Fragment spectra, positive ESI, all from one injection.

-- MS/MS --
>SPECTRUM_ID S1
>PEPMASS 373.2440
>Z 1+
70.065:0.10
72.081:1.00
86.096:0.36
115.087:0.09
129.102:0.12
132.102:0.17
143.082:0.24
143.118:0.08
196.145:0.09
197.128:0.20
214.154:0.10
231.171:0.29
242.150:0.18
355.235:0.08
Likely formula C17H32N4O5 ([M+H]+, ion C17H33N4O5+). Class: Polypeptides. RT = 552 s.
Annotated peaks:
  m/z 70.065 C4H8N+
  m/z 72.081 C4H10N+
  m/z 86.096 C5H12N+
  m/z 115.087 C5H11N2O+
  m/z 129.102 C6H13N2O+
  m/z 132.102 C6H14NO2+
  m/z 143.082 C6H11N2O2+
  m/z 143.118 C7H15N2O+
  m/z 196.145 C10H18N3O+
  m/z 197.128 C10H17N2O2+
  m/z 214.154 C10H20N3O2+
  m/z 231.171 C11H23N2O3+
  m/z 242.150 C11H20N3O3+

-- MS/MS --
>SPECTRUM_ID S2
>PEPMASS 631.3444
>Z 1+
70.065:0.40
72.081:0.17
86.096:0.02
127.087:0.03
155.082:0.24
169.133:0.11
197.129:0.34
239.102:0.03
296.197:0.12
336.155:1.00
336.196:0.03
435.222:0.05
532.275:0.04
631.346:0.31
Likely formula C31H46N6O8 ([M+H]+, ion C31H47N6O8+). Class: Polypeptides. RT = 555 s.
Annotated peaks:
  m/z 70.065 C4H8N+
  m/z 72.081 C4H10N+
  m/z 155.082 C7H11N2O2+
  m/z 169.133 C9H17N2O+
  m/z 197.129 C10H17N2O2+
  m/z 296.197 C15H26N3O3+
  m/z 336.155 C16H22N3O5+
  m/z 631.346 precursor
Chance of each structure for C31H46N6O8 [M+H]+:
  0.15 CC(C)C(N)C(=O)N1CCCC1C(=O)NC(C(=O)N1CCCC1C(=O)NCC(=O)NC(Cc1ccc(O)cc1)C(=O)O)C(C)C (in silico)
  0.85 none of these

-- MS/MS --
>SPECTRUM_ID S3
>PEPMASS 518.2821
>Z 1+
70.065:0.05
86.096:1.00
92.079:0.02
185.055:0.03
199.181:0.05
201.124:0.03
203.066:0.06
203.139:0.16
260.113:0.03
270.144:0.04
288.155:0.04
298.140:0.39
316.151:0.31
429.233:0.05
Likely formula C22H39N5O9 ([M+H]+, ion C22H40N5O9+). Class: Carboxylic acids and derivatives. RT = 551 s.
Annotated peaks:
  m/z 70.065 C4H8N+
  m/z 86.096 C5H12N+
  m/z 199.181 C11H23N2O+
  m/z 203.066 C7H11N2O5+
  m/z 203.139 C9H19N2O3+
  m/z 298.140 C13H20N3O5+
  m/z 316.151 C13H22N3O6+
  m/z 429.233 C19H33N4O7+ (C3H7NO2 lost)

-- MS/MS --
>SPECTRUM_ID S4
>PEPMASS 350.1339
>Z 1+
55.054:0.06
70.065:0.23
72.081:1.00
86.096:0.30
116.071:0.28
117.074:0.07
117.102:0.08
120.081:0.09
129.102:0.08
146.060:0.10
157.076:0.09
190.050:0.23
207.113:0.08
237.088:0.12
C16H20N3O6+ fits the precursor and fragments; [M+H]+ of C16H19N3O6. Structure not assigned. RT = 538 s.
Annotated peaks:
  m/z 55.054 C4H7+
  m/z 70.065 C4H8N+
  m/z 72.081 C4H10N+
  m/z 86.096 C5H12N+
  m/z 116.071 C5H10NO2+
  m/z 117.102 C5H13N2O+
  m/z 120.081 C8H10N+
  m/z 129.102 C6H13N2O+
  m/z 146.060 C9H8NO+
  m/z 157.076 C10H9N2+
  m/z 190.050 C10H8NO3+
  m/z 207.113 C11H15N2O2+
  m/z 237.088 C11H13N2O4+

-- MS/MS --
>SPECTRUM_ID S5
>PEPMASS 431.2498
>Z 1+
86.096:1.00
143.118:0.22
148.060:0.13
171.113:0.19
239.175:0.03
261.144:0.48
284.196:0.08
Likely formula C19H34N4O7 ([M+H]+, ion C19H35N4O7+). RT = 538 s.
Annotated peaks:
  m/z 86.096 C5H12N+
  m/z 143.118 C7H15N2O+
  m/z 148.060 C5H10NO4+
  m/z 171.113 C8H15N2O2+
  m/z 261.144 C11H21N2O5+
  m/z 284.196 C14H26N3O3+
Chance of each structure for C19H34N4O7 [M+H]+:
  0.08 CCC(C)C(NC(=O)CN)C(=O)NC(C(=O)NC(CCC(=O)O)C(=O)O)C(C)CC (in silico)
  0.04 CCC(C)C(NC(=O)CN)C(=O)NC(CC(C)C)C(=O)NC(CCC(=O)O)C(=O)O (in silico)
  0.04 CC(C)CC(N)C(=O)NCC(=O)NC(CC(C)C)C(=O)NC(CCC(=O)O)C(=O)O
  0.84 none of these

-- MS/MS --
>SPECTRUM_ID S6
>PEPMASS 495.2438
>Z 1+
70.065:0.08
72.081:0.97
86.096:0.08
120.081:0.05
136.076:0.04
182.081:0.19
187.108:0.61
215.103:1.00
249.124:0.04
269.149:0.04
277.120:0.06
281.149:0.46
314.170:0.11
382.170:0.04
Likely formula C23H34N4O8 ([M+H]+, ion C23H35N4O8+). Class: Polypeptides. RT = 535 s.
Annotated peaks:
  m/z 70.065 C4H8N+
  m/z 72.081 C4H10N+
  m/z 86.096 C5H12N+
  m/z 120.081 C8H10N+
  m/z 182.081 C9H12NO3+
  m/z 187.108 C8H15N2O3+
  m/z 215.103 C9H15N2O4+
  m/z 269.149 C13H21N2O4+
  m/z 281.149 C14H21N2O4+
  m/z 314.170 C14H24N3O5+
Chance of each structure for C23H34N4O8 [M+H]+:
  0.09 CC(C)C(NC(=O)C(N)CC(=O)O)C(=O)NC(C(=O)NC(Cc1ccc(O)cc1)C(=O)O)C(C)C (in silico)
  0.04 CCCC(NC(=O)C(N)CC(=O)O)C(=O)NC(C(=O)NC(Cc1ccc(O)cc1)C(=O)O)C(C)C
  0.87 none of these

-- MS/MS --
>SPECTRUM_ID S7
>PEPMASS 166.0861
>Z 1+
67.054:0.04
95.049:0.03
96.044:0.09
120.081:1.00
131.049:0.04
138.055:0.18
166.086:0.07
C9H11NO2, seen as [M+H]+. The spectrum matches Phenylalanine, NC(Cc1ccccc1)C(=O)O (MSI level 2). A positional isomer or stereoisomer could give the same spectrum. Class: Organic acids and derivatives > Carboxylic acids and derivatives. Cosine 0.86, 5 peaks. RT = 531 s.
Annotated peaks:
  m/z 120.081 C8H10N+ (CH2O2 lost)
  m/z 131.049 C9H7O+ (H2O + NH3 lost)
  m/z 166.086 precursor

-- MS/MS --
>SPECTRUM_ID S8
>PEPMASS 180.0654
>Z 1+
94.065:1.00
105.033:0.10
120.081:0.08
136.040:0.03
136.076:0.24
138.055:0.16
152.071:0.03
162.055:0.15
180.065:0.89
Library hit: 4-Acetamidobenzoic acid; C9H9NO3; [M+H]+; c1cc(C(=O)O)ccc1NC(C)=O. Compound class: Benzenoids / Benzene and substituted derivatives. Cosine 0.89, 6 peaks. RT = 558 s.
Annotated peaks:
  m/z 94.065 C6H8N+ (C3H2O3 lost)
  m/z 136.076 C8H10NO+ (CO2 lost)
  m/z 138.055 C7H8NO2+ (C2H2O lost)
  m/z 162.055 C9H8NO2+ (H2O lost)
  m/z 180.065 precursor

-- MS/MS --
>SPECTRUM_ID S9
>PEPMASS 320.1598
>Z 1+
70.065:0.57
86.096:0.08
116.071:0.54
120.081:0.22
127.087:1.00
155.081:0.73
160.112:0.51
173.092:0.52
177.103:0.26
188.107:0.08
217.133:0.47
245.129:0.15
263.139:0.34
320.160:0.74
Ion formula C16H22N3O4+; adduct and structure open. RT = 543 s.
Annotated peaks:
  m/z 70.065 C4H8N+
  m/z 86.096 C5H12N+
  m/z 116.071 C5H10NO2+
  m/z 120.081 C8H10N+
  m/z 127.087 C6H11N2O+
  m/z 155.081 C7H11N2O2+
  m/z 160.112 C11H14N+
  m/z 173.092 C7H13N2O3+
  m/z 177.103 C10H13N2O+
  m/z 188.107 C12H14NO+
  m/z 217.133 C13H17N2O+
  m/z 245.129 C14H17N2O2+ (C2H5NO2 lost)
  m/z 263.139 C14H19N2O3+ (C2H3NO lost)
  m/z 320.160 precursor

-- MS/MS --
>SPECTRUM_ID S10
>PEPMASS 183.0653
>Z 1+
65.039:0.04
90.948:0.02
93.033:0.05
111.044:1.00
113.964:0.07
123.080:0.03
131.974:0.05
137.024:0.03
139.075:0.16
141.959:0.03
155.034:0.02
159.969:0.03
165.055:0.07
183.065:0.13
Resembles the [M+H]+ spectrum of 2,3-Dihydroxybenzoic acid (O=C(O)c1cccc(O)c1O, m/z 155.0339); the precursor differs by +C2H4. 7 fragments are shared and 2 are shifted. Ion C9H11O4+, neutral C9H10O4. The link is tentative. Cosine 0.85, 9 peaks. RT = 544 s.
Annotated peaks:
  m/z 65.039 C5H5+
  m/z 93.033 C6H5O+ (C3H6O3 lost)
  m/z 111.044 C6H7O2+ (C3H4O2 lost)
  m/z 137.024 C7H5O3+ (C2H6O lost)
  m/z 139.075 C8H11O2+ (CO2 lost)
  m/z 155.034 C7H7O4+ (C2H4 lost)
  m/z 165.055 C9H9O3+ (H2O lost)
  m/z 183.065 precursor

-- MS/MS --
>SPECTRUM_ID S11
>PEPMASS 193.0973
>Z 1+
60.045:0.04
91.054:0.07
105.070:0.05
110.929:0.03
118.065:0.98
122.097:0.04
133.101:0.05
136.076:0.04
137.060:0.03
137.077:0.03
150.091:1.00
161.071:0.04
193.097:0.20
Ion formula C10H13N2O2+; adduct and structure open. RT = 547 s.
Annotated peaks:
  m/z 91.054 C7H7+
  m/z 105.070 C8H9+ (C2H4N2O2 lost)
  m/z 118.065 C8H8N+ (C2H5NO2 lost)
  m/z 150.091 C9H12NO+ (HNCO lost)
  m/z 161.071 C9H9N2O+ (CH4O lost)
  m/z 193.097 precursor
Chance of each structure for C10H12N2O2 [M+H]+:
  0.11 COC1NC(=O)NC1c1ccccc1 (in silico)
  0.89 none of these

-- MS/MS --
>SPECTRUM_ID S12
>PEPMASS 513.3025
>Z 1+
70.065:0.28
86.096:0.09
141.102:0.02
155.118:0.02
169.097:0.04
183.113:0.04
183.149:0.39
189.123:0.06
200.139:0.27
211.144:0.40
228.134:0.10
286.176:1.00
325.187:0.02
Likely formula C23H40N6O7 ([M+H]+, ion C23H41N6O7+). Class: Polypeptides. RT = 558 s.
Annotated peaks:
  m/z 70.065 C4H8N+
  m/z 86.096 C5H12N+
  m/z 169.097 C8H13N2O2+
  m/z 183.149 C10H19N2O+
  m/z 189.123 C8H17N2O3+
  m/z 200.139 C9H18N3O2+
  m/z 211.144 C11H19N2O2+
  m/z 228.134 C10H18N3O3+
  m/z 286.176 C13H24N3O4+

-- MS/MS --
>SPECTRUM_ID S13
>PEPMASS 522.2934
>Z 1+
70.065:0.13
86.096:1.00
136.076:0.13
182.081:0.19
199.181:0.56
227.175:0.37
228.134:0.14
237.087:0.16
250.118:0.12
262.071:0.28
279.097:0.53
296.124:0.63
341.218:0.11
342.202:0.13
Likely formula C25H39N5O7 ([M+H]+, ion C25H40N5O7+). Class: Polypeptides. RT = 543 s.
Annotated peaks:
  m/z 70.065 C4H8N+
  m/z 86.096 C5H12N+
  m/z 136.076 C8H10NO+
  m/z 182.081 C9H12NO3+
  m/z 199.181 C11H23N2O+
  m/z 227.175 C12H23N2O2+
  m/z 228.134 C10H18N3O3+
  m/z 237.087 C11H13N2O4+
  m/z 250.118 C12H16N3O3+
  m/z 262.071 C13H12NO5+
  m/z 279.097 C13H15N2O5+
  m/z 296.124 C13H18N3O5+
  m/z 341.218 C16H29N4O4+
  m/z 342.202 C16H28N3O5+

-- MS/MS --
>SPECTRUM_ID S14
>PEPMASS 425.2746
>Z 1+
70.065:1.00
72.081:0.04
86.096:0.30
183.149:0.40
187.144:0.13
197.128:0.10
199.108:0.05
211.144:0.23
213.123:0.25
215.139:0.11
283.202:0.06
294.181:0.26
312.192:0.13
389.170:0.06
Likely formula C21H36N4O5 ([M+H]+, ion C21H37N4O5+). Class: Polypeptides. RT = 533 s.
Annotated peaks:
  m/z 70.065 C4H8N+
  m/z 72.081 C4H10N+
  m/z 86.096 C5H12N+
  m/z 183.149 C10H19N2O+
  m/z 187.144 C9H19N2O2+
  m/z 197.128 C10H17N2O2+
  m/z 199.108 C9H15N2O3+
  m/z 211.144 C11H19N2O2+
  m/z 213.123 C10H17N2O3+
  m/z 215.139 C10H19N2O3+
  m/z 283.202 C15H27N2O3+
  m/z 294.181 C15H24N3O3+
  m/z 312.192 C15H26N3O4+
Chance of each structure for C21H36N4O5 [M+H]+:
  0.12 CCC(C)C(N)C(=O)N1CCCC1C(=O)N1CCCC1C(=O)NC(C(=O)O)C(C)C (in silico)
  0.06 CC(C)CC(N)C(=O)N1CCCC1C(=O)N1CCCC1C(=O)NC(C(=O)O)C(C)C (in silico)
  0.82 none of these

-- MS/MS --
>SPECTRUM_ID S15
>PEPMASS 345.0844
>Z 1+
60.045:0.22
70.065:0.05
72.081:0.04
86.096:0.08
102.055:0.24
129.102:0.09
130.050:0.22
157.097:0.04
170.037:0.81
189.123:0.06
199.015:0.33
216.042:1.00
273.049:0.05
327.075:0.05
Likely formula C14H17ClN2O6 ([M+H]+, ion C14H18ClN2O6+). Class: Carboxylic acids and derivatives. RT = 548 s.
Annotated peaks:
  m/z 60.045 C2H6NO+
  m/z 70.065 C4H8N+
  m/z 86.096 C5H12N+
  m/z 102.055 C4H8NO2+
  m/z 129.102 C6H13N2O+
  m/z 130.050 C5H8NO3+
  m/z 170.037 C8H9ClNO+
  m/z 199.015 C9H8ClO3+
  m/z 216.042 C9H11ClNO3+
  m/z 327.075 C14H16ClN2O5+ (H2O lost)
Chance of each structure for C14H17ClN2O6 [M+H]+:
  0.20 CC(=O)NC(CO)C(=O)NC(Cc1ccc(O)c(Cl)c1)C(=O)O (in silico)
  0.80 none of these

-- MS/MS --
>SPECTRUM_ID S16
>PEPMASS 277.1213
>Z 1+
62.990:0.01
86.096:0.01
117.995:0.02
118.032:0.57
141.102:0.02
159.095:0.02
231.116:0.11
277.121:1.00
Likely formula C11H20N2O4S ([M+H]+, ion C11H21N2O4S+). RT = 534 s.
Annotated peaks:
  m/z 118.032 C4H8NOS+
  m/z 231.116 C10H19N2O2S+ (CH2O2 lost)
  m/z 277.121 precursor

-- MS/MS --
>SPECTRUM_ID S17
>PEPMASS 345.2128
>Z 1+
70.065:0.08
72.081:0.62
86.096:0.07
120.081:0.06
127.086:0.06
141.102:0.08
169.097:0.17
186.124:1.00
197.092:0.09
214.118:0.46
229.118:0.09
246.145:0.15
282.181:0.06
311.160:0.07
Likely formula C15H28N4O5 ([M+H]+, ion C15H29N4O5+). RT = 534 s.
Annotated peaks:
  m/z 70.065 C4H8N+
  m/z 72.081 C4H10N+
  m/z 86.096 C5H12N+
  m/z 120.081 C8H10N+
  m/z 127.086 C6H11N2O+
  m/z 141.102 C7H13N2O+
  m/z 169.097 C8H13N2O2+
  m/z 186.124 C8H16N3O2+
  m/z 197.092 C9H13N2O3+
  m/z 214.118 C9H16N3O3+
  m/z 229.118 C10H17N2O4+
  m/z 246.145 C10H20N3O4+ (C5H9NO lost)
  m/z 282.181 C14H24N3O3+ (CH5NO2 lost)
Chance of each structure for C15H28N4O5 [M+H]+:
  0.16 Val-Asn-Ile, CCC(C)C(NC(=O)C(CC(N)=O)NC(=O)C(N)C(C)C)C(=O)O
  0.14 Val-Asn-Leu, CC(C)CC(NC(=O)C(CC(N)=O)NC(=O)C(N)C(C)C)C(=O)O
  0.70 none of these

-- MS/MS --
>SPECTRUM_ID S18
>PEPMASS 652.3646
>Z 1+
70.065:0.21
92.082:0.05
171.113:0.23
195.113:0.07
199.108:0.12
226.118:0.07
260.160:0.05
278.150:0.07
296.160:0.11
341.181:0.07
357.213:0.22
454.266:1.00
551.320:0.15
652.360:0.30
Likely formula C30H49N7O9 ([M+H]+, ion C30H50N7O9+). Class: Polypeptides. RT = 540 s.
Annotated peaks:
  m/z 70.065 C4H8N+
  m/z 171.113 C8H15N2O2+
  m/z 195.113 C10H15N2O2+
  m/z 199.108 C9H15N2O3+
  m/z 226.118 C10H16N3O3+
  m/z 260.160 C11H22N3O4+
  m/z 278.150 C14H20N3O3+
  m/z 296.160 C14H22N3O4+
  m/z 454.266 C21H36N5O6+
  m/z 652.360 precursor

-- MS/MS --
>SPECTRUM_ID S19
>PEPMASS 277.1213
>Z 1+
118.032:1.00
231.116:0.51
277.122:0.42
Likely formula C11H20N2O4S ([M+H]+, ion C11H21N2O4S+). RT = 555 s.
Annotated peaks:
  m/z 118.032 C4H8NOS+
  m/z 231.116 C10H19N2O2S+ (CH2O2 lost)
  m/z 277.122 precursor

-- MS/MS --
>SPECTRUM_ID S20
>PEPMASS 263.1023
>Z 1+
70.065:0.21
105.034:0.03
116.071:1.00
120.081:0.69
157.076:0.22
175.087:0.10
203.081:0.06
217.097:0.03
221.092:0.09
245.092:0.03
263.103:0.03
Likely formula C13H14N2O4 ([M+H]+, ion C13H15N2O4+). RT = 552 s.
Annotated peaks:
  m/z 70.065 C4H8N+
  m/z 116.071 C5H10NO2+
  m/z 120.081 C8H10N+
  m/z 157.076 C10H9N2+
  m/z 175.087 C10H11N2O+ (C3H4O3 lost)
  m/z 203.081 C11H11N2O2+ (C2H4O2 lost)
  m/z 221.092 C11H13N2O3+ (C2H2O lost)
  m/z 263.103 precursor
Chance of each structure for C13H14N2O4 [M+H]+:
  0.16 CC(=O)N1C(C(=O)O)CC2(O)c3ccccc3NC12
  0.84 none of these

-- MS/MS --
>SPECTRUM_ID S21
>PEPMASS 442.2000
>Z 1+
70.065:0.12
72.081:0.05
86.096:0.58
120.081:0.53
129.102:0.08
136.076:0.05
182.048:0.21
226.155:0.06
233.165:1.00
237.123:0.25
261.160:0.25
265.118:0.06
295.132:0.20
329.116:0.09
Likely formula C20H31N3O6S ([M+H]+, ion C20H32N3O6S+). Class: Polypeptides. RT = 543 s.
Annotated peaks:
  m/z 70.065 C4H8N+
  m/z 72.081 C4H10N+
  m/z 86.096 C5H12N+
  m/z 120.081 C8H10N+
  m/z 129.102 C6H13N2O+
  m/z 136.076 C8H10NO+
  m/z 182.048 C5H12NO4S+
  m/z 226.155 C11H20N3O2+
  m/z 233.165 C14H21N2O+
  m/z 237.123 C12H17N2O3+
  m/z 261.160 C15H21N2O2+
  m/z 265.118 C13H17N2O4+
  m/z 329.116 C14H21N2O5S+

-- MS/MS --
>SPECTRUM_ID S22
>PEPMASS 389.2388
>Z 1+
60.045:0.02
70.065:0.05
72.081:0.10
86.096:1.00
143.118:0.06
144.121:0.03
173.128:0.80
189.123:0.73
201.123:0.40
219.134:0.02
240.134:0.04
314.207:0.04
Likely formula C17H32N4O6 ([M+H]+, ion C17H33N4O6+). RT = 541 s.
Annotated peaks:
  m/z 70.065 C4H8N+
  m/z 72.081 C4H10N+
  m/z 86.096 C5H12N+
  m/z 143.118 C7H15N2O+
  m/z 173.128 C8H17N2O2+
  m/z 189.123 C8H17N2O3+
  m/z 201.123 C9H17N2O3+
  m/z 314.207 C15H28N3O4+ (C2H5NO2 lost)
Chance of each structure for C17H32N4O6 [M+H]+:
  0.12 CC(C)CC(NC(=O)C(N)CO)C(=O)NC(CC(C)C)C(=O)NCC(=O)O (in silico)
  0.03 CCC(C)C(NC(=O)C(N)CO)C(=O)NC(CC(C)C)C(=O)NCC(=O)O (in silico)
  0.85 none of these

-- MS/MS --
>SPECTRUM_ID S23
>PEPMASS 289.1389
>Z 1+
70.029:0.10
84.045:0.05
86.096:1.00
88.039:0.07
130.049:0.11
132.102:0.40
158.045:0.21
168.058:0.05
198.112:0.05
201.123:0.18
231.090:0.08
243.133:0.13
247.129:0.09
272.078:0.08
Likely formula C12H20N2O6 ([M+H]+, ion C12H21N2O6+). Class: Carboxylic acids and derivatives. RT = 559 s.
Annotated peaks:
  m/z 70.029 C3H4NO+
  m/z 84.045 C4H6NO+
  m/z 86.096 C5H12N+
  m/z 88.039 C3H6NO2+
  m/z 130.049 C5H8NO3+
  m/z 132.102 C6H14NO2+
  m/z 158.045 C6H8NO4+
  m/z 198.112 C10H16NO3+ (C2H5NO3 lost)
  m/z 201.123 C9H17N2O3+ (C3H4O3 lost)
  m/z 243.133 C11H19N2O4+ (CH2O2 lost)
  m/z 247.129 C10H19N2O5+ (C2H2O lost)

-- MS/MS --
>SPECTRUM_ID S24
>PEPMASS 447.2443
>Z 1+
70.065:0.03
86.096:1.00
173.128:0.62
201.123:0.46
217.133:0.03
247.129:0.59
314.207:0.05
Likely formula C19H34N4O8 ([M+H]+, ion C19H35N4O8+). RT = 532 s.
Annotated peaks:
  m/z 86.096 C5H12N+
  m/z 173.128 C8H17N2O2+
  m/z 201.123 C9H17N2O3+
  m/z 247.129 C10H19N2O5+
  m/z 314.207 C15H28N3O4+

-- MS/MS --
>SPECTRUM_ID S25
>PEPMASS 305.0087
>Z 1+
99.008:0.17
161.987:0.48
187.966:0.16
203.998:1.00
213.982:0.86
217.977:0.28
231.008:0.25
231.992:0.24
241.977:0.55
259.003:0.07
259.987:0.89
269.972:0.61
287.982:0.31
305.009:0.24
Likely formula C11H10Cl2N2O4 ([M+H]+, ion C11H11Cl2N2O4+). RT = 549 s.
Annotated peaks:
  m/z 99.008 C4H3O3+
  m/z 161.987 C6H6Cl2N+
  m/z 187.966 C7H4Cl2NO+
  m/z 203.998 C8H8Cl2NO+
  m/z 213.982 C9H6Cl2NO+ (C2H5NO3 lost)
  m/z 217.977 C8H6Cl2NO2+ (C3H5NO2 lost)
  m/z 231.008 C9H9Cl2N2O+ (C2H2O3 lost)
  m/z 231.992 C9H8Cl2NO2+ (C2H3NO2 lost)
  m/z 241.977 C10H6Cl2NO2+ (CH5NO2 lost)
  m/z 259.003 C10H9Cl2N2O2+ (CH2O2 lost)
  m/z 259.987 C10H8Cl2NO3+ (CH3NO lost)
  m/z 269.972 C11H6Cl2NO3+ (H2O + NH3 lost)
  m/z 287.982 C11H8Cl2NO4+ (NH3 lost)
  m/z 305.009 precursor

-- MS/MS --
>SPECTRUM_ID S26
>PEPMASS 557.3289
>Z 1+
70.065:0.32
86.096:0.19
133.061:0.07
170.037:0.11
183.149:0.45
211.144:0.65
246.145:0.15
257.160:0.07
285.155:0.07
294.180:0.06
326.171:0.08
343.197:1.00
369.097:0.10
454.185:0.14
Likely formula C25H44N6O8 ([M+H]+, ion C25H45N6O8+). Class: Polypeptides. RT = 535 s.
Annotated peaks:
  m/z 70.065 C4H8N+
  m/z 86.096 C5H12N+
  m/z 133.061 C4H9N2O3+
  m/z 170.037 C11H6O2+•
  m/z 183.149 C10H19N2O+
  m/z 211.144 C11H19N2O2+
  m/z 246.145 C10H20N3O4+
  m/z 257.160 C11H21N4O3+
  m/z 294.180 C15H24N3O3+
  m/z 326.171 C15H24N3O5+
  m/z 343.197 C15H27N4O5+

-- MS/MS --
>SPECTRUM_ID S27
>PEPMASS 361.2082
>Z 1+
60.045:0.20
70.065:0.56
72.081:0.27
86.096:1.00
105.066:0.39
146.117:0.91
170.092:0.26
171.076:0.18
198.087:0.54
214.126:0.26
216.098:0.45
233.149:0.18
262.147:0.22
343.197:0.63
Likely formula C15H28N4O6 ([M+H]+, ion C15H29N4O6+). Class: Polypeptides. RT = 540 s.
Annotated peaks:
  m/z 60.045 C2H6NO+
  m/z 70.065 C4H8N+
  m/z 72.081 C4H10N+
  m/z 86.096 C5H12N+
  m/z 105.066 C3H9N2O2+
  m/z 146.117 C7H16NO2+
  m/z 170.092 C7H12N3O2+
  m/z 171.076 C7H11N2O3+
  m/z 198.087 C8H12N3O3+
  m/z 216.098 C8H14N3O4+
  m/z 233.149 C10H21N2O4+
  m/z 343.197 C15H27N4O5+ (H2O lost)

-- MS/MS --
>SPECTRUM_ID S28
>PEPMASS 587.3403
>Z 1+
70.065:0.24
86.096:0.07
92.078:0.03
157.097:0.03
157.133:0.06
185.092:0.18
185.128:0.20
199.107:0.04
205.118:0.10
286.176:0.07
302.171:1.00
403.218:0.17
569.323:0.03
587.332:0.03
Likely formula C26H46N6O9 ([M+H]+, ion C26H47N6O9+). Class: Polypeptides. RT = 546 s.
Annotated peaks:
  m/z 70.065 C4H8N+
  m/z 86.096 C5H12N+
  m/z 157.133 C8H17N2O+
  m/z 185.092 C8H13N2O3+
  m/z 185.128 C9H17N2O2+
  m/z 199.107 C9H15N2O3+
  m/z 205.118 C8H17N2O4+
  m/z 286.176 C13H24N3O4+
  m/z 302.171 C13H24N3O5+
  m/z 403.218 C17H31N4O7+

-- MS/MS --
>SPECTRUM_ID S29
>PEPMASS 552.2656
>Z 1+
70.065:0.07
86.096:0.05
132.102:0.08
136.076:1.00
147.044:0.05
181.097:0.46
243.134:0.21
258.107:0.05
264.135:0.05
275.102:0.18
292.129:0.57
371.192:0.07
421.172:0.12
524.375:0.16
Likely formula C25H37N5O9 ([M+H]+, ion C25H38N5O9+). RT = 529 s.
Annotated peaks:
  m/z 70.065 C4H8N+
  m/z 86.096 C5H12N+
  m/z 132.102 C6H14NO2+
  m/z 136.076 C8H10NO+
  m/z 147.044 C9H7O2+
  m/z 181.097 C9H13N2O2+
  m/z 243.134 C11H19N2O4+
  m/z 264.135 C13H18N3O3+
  m/z 275.102 C14H15N2O4+
  m/z 292.129 C14H18N3O4+
  m/z 371.192 C16H27N4O6+
  m/z 421.172 C19H25N4O7+

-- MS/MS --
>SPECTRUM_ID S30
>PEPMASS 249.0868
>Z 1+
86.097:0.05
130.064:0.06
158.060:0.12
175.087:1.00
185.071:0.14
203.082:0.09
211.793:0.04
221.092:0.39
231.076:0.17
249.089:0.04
Likely formula C12H12N2O4 ([M+H]+, ion C12H13N2O4+). RT = 550 s.
Annotated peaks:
  m/z 130.064 C9H8N+
  m/z 158.060 C10H8NO+ (C2H5NO3 lost)
  m/z 175.087 C10H11N2O+ (C2H2O3 lost)
  m/z 185.071 C11H9N2O+ (CH2O2 + H2O lost)
  m/z 203.082 C11H11N2O2+ (CH2O2 lost)
  m/z 221.092 C11H13N2O3+ (CO lost)
  m/z 231.076 C12H11N2O3+ (H2O lost)
  m/z 249.089 precursor
Chance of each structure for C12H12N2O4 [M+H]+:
  0.45 2-formamido-3-(5-hydroxy-1H-indol-3-yl)propanoic acid, O=CNC(Cc1c[nH]c2ccc(O)cc12)C(=O)O
  0.03 O=CNC(CC1C(=O)Nc2ccccc21)C(=O)O (in silico)
  0.52 none of these

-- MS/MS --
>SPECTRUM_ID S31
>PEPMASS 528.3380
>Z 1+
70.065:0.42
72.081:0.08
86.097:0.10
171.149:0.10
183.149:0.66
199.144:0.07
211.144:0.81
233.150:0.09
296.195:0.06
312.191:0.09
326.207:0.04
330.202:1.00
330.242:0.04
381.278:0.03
Likely formula C25H45N5O7 ([M+H]+, ion C25H46N5O7+). Class: Polypeptides. RT = 544 s.
Annotated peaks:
  m/z 70.065 C4H8N+
  m/z 72.081 C4H10N+
  m/z 86.097 C5H12N+
  m/z 171.149 C9H19N2O+
  m/z 183.149 C10H19N2O+
  m/z 199.144 C10H19N2O2+
  m/z 211.144 C11H19N2O2+
  m/z 233.150 C10H21N2O4+
  m/z 312.191 C15H26N3O4+
  m/z 326.207 C16H28N3O4+
  m/z 330.202 C15H28N3O5+

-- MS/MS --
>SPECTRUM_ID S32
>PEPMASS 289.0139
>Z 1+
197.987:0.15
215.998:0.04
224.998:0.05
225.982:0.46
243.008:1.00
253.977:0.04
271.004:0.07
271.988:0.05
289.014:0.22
Likely formula C11H10Cl2N2O3 ([M+H]+, ion C11H11Cl2N2O3+). Class: Indoles and derivatives. RT = 553 s.
Annotated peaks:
  m/z 197.987 C9H6Cl2N+ (C2H5NO3 lost)
  m/z 224.998 C10H7Cl2N2+ (CH2O2 + H2O lost)
  m/z 225.982 C10H6Cl2NO+ (CH5NO2 lost)
  m/z 243.008 C10H9Cl2N2O+ (CH2O2 lost)
  m/z 271.004 C11H9Cl2N2O2+ (H2O lost)
  m/z 271.988 C11H8Cl2NO3+ (NH3 lost)
  m/z 289.014 precursor

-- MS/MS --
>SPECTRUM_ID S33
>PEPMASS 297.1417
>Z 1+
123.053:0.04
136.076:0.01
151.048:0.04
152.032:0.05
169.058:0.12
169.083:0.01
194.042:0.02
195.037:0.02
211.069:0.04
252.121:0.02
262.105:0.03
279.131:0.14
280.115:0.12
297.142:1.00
Level 3: related to the [M+Na]+ ion of a known compound, CCCC(=O)NC(CCC(N)=O)C(=O)O, with +C3H6O (+58.0419 Da). 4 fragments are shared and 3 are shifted. So [M+Na]+ of C12H22N2O5. The scaffold is a hypothesis. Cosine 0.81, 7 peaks. RT = 532 s.
Annotated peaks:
  m/z 123.053 C4H8N2NaO+
  m/z 151.048 C5H8N2NaO2+
  m/z 152.032 C5H7NNaO3+
  m/z 169.058 C5H10N2NaO3+
  m/z 252.121 C11H19NNaO4+ (CH3NO lost)
  m/z 279.131 C12H20N2NaO4+ (H2O lost)
  m/z 280.115 C12H19NNaO5+ (NH3 lost)
  m/z 297.142 precursor

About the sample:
Organism: Homo sapiens
Preparation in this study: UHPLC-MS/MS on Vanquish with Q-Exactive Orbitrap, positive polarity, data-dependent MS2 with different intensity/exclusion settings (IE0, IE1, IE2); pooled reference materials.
Sample metadata: material: vaginal fluid; method: LC-MS/MS positive, data-dependent MS2 setting IE1
Study: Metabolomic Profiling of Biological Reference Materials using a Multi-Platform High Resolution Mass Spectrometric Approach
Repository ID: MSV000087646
